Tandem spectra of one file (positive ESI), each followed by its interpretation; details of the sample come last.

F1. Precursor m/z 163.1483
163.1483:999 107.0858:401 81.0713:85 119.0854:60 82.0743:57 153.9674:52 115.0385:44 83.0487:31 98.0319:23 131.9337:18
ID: The ion is C12H19+. Estimated probability 1.00. It comes off at 599 s.
Assigned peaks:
107.0858: C8H11+ (loss of C4H8)
119.0854: C9H11+ (loss of C3H8)
163.1483: precursor
Candidates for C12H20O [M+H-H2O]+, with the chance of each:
2-ethenyl-1,3,3-trimethylbicyclo[2.2.1]heptan-2-ol, C=CC1(O)C2(C)CCC(C2)C1(C)C: 0.13
3,5-dimethyladamantan-1-ol, CC12CC3CC(C)(C1)CC(O)(C3)C2: 0.07
1,3-dimethyladamantan-2-ol, CC12CC3CC(C1)CC(C)(C3)C2O: 0.04
something else: 0.76

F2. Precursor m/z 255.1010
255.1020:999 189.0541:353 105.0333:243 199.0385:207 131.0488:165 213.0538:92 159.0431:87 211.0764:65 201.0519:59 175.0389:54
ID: The ion is C16H15O3+. Class: Coumarins and derivatives. Estimated probability 1.00. It comes off at 583 s.
Assigned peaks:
105.0333: C7H5O+ (loss of C9H10O2)
131.0488: C9H7O+ (loss of C7H8O2)
159.0431: C10H7O2+ (loss of C6H8O)
175.0389: C10H7O3+ (loss of C6H8)
189.0541: C11H9O3+ (loss of C5H6)
199.0385: C12H7O3+ (loss of C4H8)
211.0764: C14H11O2+ (loss of C2H4O)
213.0538: C13H9O3+ (loss of C3H6)
255.1020: precursor

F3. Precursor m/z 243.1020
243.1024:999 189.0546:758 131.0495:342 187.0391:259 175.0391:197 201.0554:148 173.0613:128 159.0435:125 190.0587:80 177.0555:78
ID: The ion is C15H15O3+. Class: Coumarins and derivatives. Estimated probability 1.00. It comes off at 595 s.
Assigned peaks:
131.0495: C9H7O+ (loss of C6H8O2)
159.0435: C10H7O2+ (loss of C5H8O)
175.0391: C10H7O3+ (loss of C5H8)
177.0555: C10H9O3+ (loss of C5H6)
187.0391: C11H7O3+ (loss of C4H8)
189.0546: C11H9O3+ (loss of C4H6)
201.0554: C12H9O3+ (loss of C3H6)
243.1024: precursor

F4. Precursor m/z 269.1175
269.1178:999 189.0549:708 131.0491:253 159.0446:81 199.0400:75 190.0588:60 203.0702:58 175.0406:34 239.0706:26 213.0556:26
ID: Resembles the [M+H-H2O]+ spectrum of Micromarin F (COc1ccc2ccc(=O)oc2c1CC=C(C)CO, m/z 243.1016); the precursor differs by +C2H2. That gives C17H17O3+. Treat the relationship as a lead only. It comes off at 590 s.
Assigned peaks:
131.0491: C9H7O+ (loss of C8H10O2)
159.0446: C10H7O2+ (loss of C7H10O)
189.0549: C11H9O3+ (loss of C6H8)
199.0400: C12H7O3+ (loss of C5H10)
203.0702: C12H11O3+ (loss of C5H6)
213.0556: C13H9O3+ (loss of C4H8)
239.0706: C15H11O3+ (loss of C2H6)
269.1178: precursor

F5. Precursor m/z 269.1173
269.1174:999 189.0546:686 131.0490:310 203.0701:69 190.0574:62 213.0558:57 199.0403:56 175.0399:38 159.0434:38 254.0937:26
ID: Level 3: related to the [M+H-H2O]+ ion of Micromarin F, COc1ccc2ccc(=O)oc2c1CC=C(C)CO, with +C2H2 (+26.0157 Da). That gives C17H17O3+. Treat the relationship as a lead only. It comes off at 589 s.
Assigned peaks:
131.0490: C9H7O+ (loss of C8H10O2)
159.0434: C10H7O2+ (loss of C7H10O)
175.0399: C10H7O3+ (loss of C7H10)
189.0546: C11H9O3+ (loss of C6H8)
203.0701: C12H11O3+ (loss of C5H6)
213.0558: C13H9O3+ (loss of C4H8)
269.1174: precursor

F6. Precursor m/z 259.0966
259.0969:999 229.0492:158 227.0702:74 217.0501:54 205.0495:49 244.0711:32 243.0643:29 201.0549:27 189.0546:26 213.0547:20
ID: The ion is C15H15O4+. Class: Coumarins and derivatives. Estimated probability 1.00. It comes off at 576 s.
Assigned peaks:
189.0546: C11H9O3+ (loss of C4H6O)
201.0549: C12H9O3+ (loss of C3H6O)
205.0495: C11H9O4+ (loss of C4H6)
213.0547: C13H9O3+ (loss of C2H6O)
217.0501: C12H9O4+ (loss of C3H6)
227.0702: C14H11O3+ (loss of CH4O)
229.0492: C13H9O4+ (loss of C2H6)
243.0643: C14H11O4+ (loss of CH4)
259.0969: precursor

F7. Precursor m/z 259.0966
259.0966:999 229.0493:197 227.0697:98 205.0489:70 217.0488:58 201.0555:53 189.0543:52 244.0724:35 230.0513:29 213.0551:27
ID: The ion is C15H15O4+. Class: Coumarins and derivatives. Estimated probability 1.00. It comes off at 545 s.
Assigned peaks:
189.0543: C11H9O3+ (loss of C4H6O)
201.0555: C12H9O3+ (loss of C3H6O)
205.0489: C11H9O4+ (loss of C4H6)
213.0551: C13H9O3+ (loss of C2H6O)
217.0488: C12H9O4+ (loss of C3H6)
227.0697: C14H11O3+ (loss of CH4O)
229.0493: C13H9O4+ (loss of C2H6)
244.0724: C14H12O4+•
259.0966: precursor

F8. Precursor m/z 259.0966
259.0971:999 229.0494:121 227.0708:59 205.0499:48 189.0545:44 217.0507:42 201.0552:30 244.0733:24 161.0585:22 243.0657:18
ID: The ion is C15H15O4+. Class: Coumarins and derivatives. Estimated probability 1.00. It comes off at 575 s.
Assigned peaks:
189.0545: C11H9O3+ (loss of C4H6O)
201.0552: C12H9O3+ (loss of C3H6O)
205.0499: C11H9O4+ (loss of C4H6)
217.0507: C12H9O4+ (loss of C3H6)
227.0708: C14H11O3+ (loss of CH4O)
229.0494: C13H9O4+ (loss of C2H6)
243.0657: C14H11O4+ (loss of CH4)
244.0733: C14H12O4+•
259.0971: precursor

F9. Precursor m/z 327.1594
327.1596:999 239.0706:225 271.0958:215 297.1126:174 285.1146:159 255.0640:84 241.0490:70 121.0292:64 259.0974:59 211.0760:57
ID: The ion is C20H23O4+. Estimated probability 1.00. It comes off at 578 s.
Assigned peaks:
121.0292: C7H5O2+
211.0760: C14H11O2+ (loss of C6H12O2)
239.0706: C15H11O3+ (loss of C5H12O)
241.0490: C14H9O4+ (loss of C6H14)
255.0640: C15H11O4+ (loss of C5H12)
259.0974: C15H15O4+ (loss of C5H8)
271.0958: C16H15O4+ (loss of C4H8)
297.1126: C18H17O4+ (loss of C2H6)
327.1596: precursor

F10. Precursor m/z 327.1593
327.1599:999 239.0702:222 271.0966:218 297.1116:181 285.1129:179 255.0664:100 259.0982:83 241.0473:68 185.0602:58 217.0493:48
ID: Likely formula C20H22O4 ([M+H]+, ion C20H23O4+). Estimated probability 0.97. It comes off at 580 s.
Assigned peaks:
185.0602: C12H9O2+ (loss of C8H14O2)
217.0493: C12H9O4+ (loss of C8H14)
239.0702: C15H11O3+ (loss of C5H12O)
255.0664: C15H11O4+ (loss of C5H12)
271.0966: C16H15O4+ (loss of C4H8)
285.1129: C17H17O4+ (loss of C3H6)
297.1116: C18H17O4+ (loss of C2H6)
327.1599: precursor
Candidates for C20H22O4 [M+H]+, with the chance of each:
Dentatin, C=CC(C)(C)c1c2c(c(OC)c3ccc(=O)oc13)C=CC(C)(C)O2: 0.29
C=CC(C)(C)c1c(OC)c2c(c3ccc(=O)oc13)OC(C)(C)C=C2: 0.17
something else: 0.54

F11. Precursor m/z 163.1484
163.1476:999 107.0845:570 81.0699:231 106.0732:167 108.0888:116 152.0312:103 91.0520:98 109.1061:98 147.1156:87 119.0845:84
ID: The ion is C12H19+. Estimated probability 0.98. It comes off at 586 s.
Assigned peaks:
81.0699: C6H9+ (loss of C6H10)
107.0845: C8H11+ (loss of C4H8)
119.0845: C9H11+ (loss of C3H8)
163.1476: precursor

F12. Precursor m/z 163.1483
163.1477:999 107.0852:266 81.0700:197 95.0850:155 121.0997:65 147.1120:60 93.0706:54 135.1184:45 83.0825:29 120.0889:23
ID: The ion is C12H19+. Estimated probability 1.00. It comes off at 588 s.
Assigned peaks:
81.0700: C6H9+ (loss of C6H10)
93.0706: C7H9+ (loss of C5H10)
95.0850: C7H11+ (loss of C5H8)
107.0852: C8H11+ (loss of C4H8)
163.1477: precursor

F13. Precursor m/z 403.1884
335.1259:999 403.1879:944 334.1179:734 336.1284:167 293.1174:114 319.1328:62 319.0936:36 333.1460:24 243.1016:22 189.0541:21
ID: Likely formula C24H28O4 ([M+Na]+, ion C24H28NaO4+). Estimated probability 0.97. It comes off at 561 s.
Assigned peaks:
293.1174: C19H17O3+ (loss of C5H11NaO)
319.1328: C21H19O3+ (loss of C3H9NaO)
334.1179: C19H19NaO4+•
335.1259: C19H20NaO4+ (loss of C5H8)
403.1879: precursor
Candidates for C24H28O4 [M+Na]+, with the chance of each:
Ponfolin, C=CC(C)(C)Oc1c2c(c(C(C)(C)C=C)c3oc(=O)ccc13)OC(C)(C)C=C2: 0.26
Clausarin, C=CC(C)(C)c1cc2c(O)c3c(c(C(C)(C)C=C)c2oc1=O)OC(C)(C)C=C3: 0.04
something else: 0.70

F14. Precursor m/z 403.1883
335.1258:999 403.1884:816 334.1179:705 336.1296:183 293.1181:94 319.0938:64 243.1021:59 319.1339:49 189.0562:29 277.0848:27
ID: Likely formula C24H28O4 ([M+Na]+, ion C24H28NaO4+). Estimated probability 0.96. It comes off at 560 s.
Assigned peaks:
243.1021: C15H15O3+ (loss of C9H13NaO)
293.1181: C19H17O3+ (loss of C5H11NaO)
319.0938: C18H16NaO4+ (loss of C6H12)
319.1339: C21H19O3+ (loss of C3H9NaO)
334.1179: C19H19NaO4+•
335.1258: C19H20NaO4+ (loss of C5H8)
403.1884: precursor
Candidates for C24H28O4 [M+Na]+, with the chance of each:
Ponfolin, C=CC(C)(C)Oc1c2c(c(C(C)(C)C=C)c3oc(=O)ccc13)OC(C)(C)C=C2: 0.26
Clausarin, C=CC(C)(C)c1cc2c(O)c3c(c(C(C)(C)C=C)c2oc1=O)OC(C)(C)C=C3: 0.04
something else: 0.70

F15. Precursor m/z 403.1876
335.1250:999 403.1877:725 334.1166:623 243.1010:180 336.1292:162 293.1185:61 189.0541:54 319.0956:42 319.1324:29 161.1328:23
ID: Likely formula C24H28O4 ([M+Na]+, ion C24H28NaO4+). Estimated probability 0.97. It comes off at 559 s.
Assigned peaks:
189.0541: C11H9O3+
243.1010: C15H15O3+ (loss of C9H13NaO)
293.1185: C19H17O3+ (loss of C5H11NaO)
319.0956: C18H16NaO4+ (loss of C6H12)
334.1166: C19H19NaO4+•
335.1250: C19H20NaO4+ (loss of C5H8)
403.1877: precursor
Candidates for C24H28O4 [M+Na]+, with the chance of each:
Ponfolin, C=CC(C)(C)Oc1c2c(c(C(C)(C)C=C)c3oc(=O)ccc13)OC(C)(C)C=C2: 0.26
Clausarin, C=CC(C)(C)c1cc2c(O)c3c(c(C(C)(C)C=C)c2oc1=O)OC(C)(C)C=C3: 0.04
something else: 0.70

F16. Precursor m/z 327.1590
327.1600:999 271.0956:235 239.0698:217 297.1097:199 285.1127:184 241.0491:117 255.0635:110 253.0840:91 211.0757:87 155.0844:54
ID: Likely formula C20H22O4 ([M+H]+, ion C20H23O4+). Estimated probability 0.97. It comes off at 579 s.
Assigned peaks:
155.0844: C12H11+ (loss of C8H12O4)
211.0757: C14H11O2+ (loss of C6H12O2)
239.0698: C15H11O3+ (loss of C5H12O)
241.0491: C14H9O4+ (loss of C6H14)
255.0635: C15H11O4+ (loss of C5H12)
271.0956: C16H15O4+ (loss of C4H8)
285.1127: C17H17O4+ (loss of C3H6)
327.1600: precursor
Candidates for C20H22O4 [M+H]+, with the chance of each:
Dentatin, C=CC(C)(C)c1c2c(c(OC)c3ccc(=O)oc13)C=CC(C)(C)O2: 0.29
C=CC(C)(C)c1c(OC)c2c(c3ccc(=O)oc13)OC(C)(C)C=C2: 0.17
something else: 0.54

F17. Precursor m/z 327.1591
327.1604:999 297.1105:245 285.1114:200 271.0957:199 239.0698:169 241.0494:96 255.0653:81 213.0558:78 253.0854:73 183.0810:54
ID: The ion is C20H23O4+. Estimated probability 1.00. It comes off at 545 s.
Assigned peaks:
183.0810: C13H11O+ (loss of C7H12O3)
213.0558: C13H9O3+ (loss of C7H14O)
239.0698: C15H11O3+ (loss of C5H12O)
241.0494: C14H9O4+ (loss of C6H14)
253.0854: C16H13O3+ (loss of C4H10O)
255.0653: C15H11O4+ (loss of C5H12)
271.0957: C16H15O4+ (loss of C4H8)
285.1114: C17H17O4+ (loss of C3H6)
297.1105: C18H17O4+ (loss of C2H6)
327.1604: precursor

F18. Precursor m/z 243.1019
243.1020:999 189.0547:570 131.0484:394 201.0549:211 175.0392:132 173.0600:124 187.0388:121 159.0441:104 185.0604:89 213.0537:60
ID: The ion is C15H15O3+. Class: Coumarins and derivatives. Estimated probability 1.00. It comes off at 588 s.
Assigned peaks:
131.0484: C9H7O+ (loss of C6H8O2)
159.0441: C10H7O2+ (loss of C5H8O)
173.0600: C11H9O2+ (loss of C4H6O)
175.0392: C10H7O3+ (loss of C5H8)
185.0604: C12H9O2+ (loss of C3H6O)
187.0388: C11H7O3+ (loss of C4H8)
189.0547: C11H9O3+ (loss of C4H6)
201.0549: C12H9O3+ (loss of C3H6)
213.0537: C13H9O3+ (loss of C2H6)
243.1020: precursor

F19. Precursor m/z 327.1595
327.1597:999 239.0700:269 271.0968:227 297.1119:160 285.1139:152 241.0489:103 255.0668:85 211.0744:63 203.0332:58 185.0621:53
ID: The ion is C20H23O4+. Estimated probability 1.00. It comes off at 546 s.
Assigned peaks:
203.0332: C11H7O4+ (loss of C9H16)
211.0744: C14H11O2+ (loss of C6H12O2)
239.0700: C15H11O3+ (loss of C5H12O)
241.0489: C14H9O4+ (loss of C6H14)
255.0668: C15H11O4+ (loss of C5H12)
271.0968: C16H15O4+ (loss of C4H8)
285.1139: C17H17O4+ (loss of C3H6)
297.1119: C18H17O4+ (loss of C2H6)
327.1597: precursor

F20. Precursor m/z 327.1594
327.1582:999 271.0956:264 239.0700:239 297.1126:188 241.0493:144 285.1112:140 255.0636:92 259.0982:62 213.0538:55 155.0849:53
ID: Likely formula C20H22O4 ([M+H]+, ion C20H23O4+). Estimated probability 0.98. It comes off at 539 s.
Assigned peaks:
155.0849: C12H11+ (loss of C8H12O4)
213.0538: C13H9O3+ (loss of C7H14O)
239.0700: C15H11O3+ (loss of C5H12O)
241.0493: C14H9O4+ (loss of C6H14)
255.0636: C15H11O4+ (loss of C5H12)
271.0956: C16H15O4+ (loss of C4H8)
285.1112: C17H17O4+ (loss of C3H6)
297.1126: C18H17O4+ (loss of C2H6)
327.1582: precursor
Candidates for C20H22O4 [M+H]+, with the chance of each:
Dentatin, C=CC(C)(C)c1c2c(c(OC)c3ccc(=O)oc13)C=CC(C)(C)O2: 0.29
C=CC(C)(C)c1c(OC)c2c(c3ccc(=O)oc13)OC(C)(C)C=C2: 0.17
something else: 0.54

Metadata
Species: Citrus sinensis
Mass spectrometer: maXis 4G
Preparation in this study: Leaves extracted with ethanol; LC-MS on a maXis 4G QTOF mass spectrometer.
Method: maXis 4G LC-MS
Extract: ethanol
Material: leaf
Study: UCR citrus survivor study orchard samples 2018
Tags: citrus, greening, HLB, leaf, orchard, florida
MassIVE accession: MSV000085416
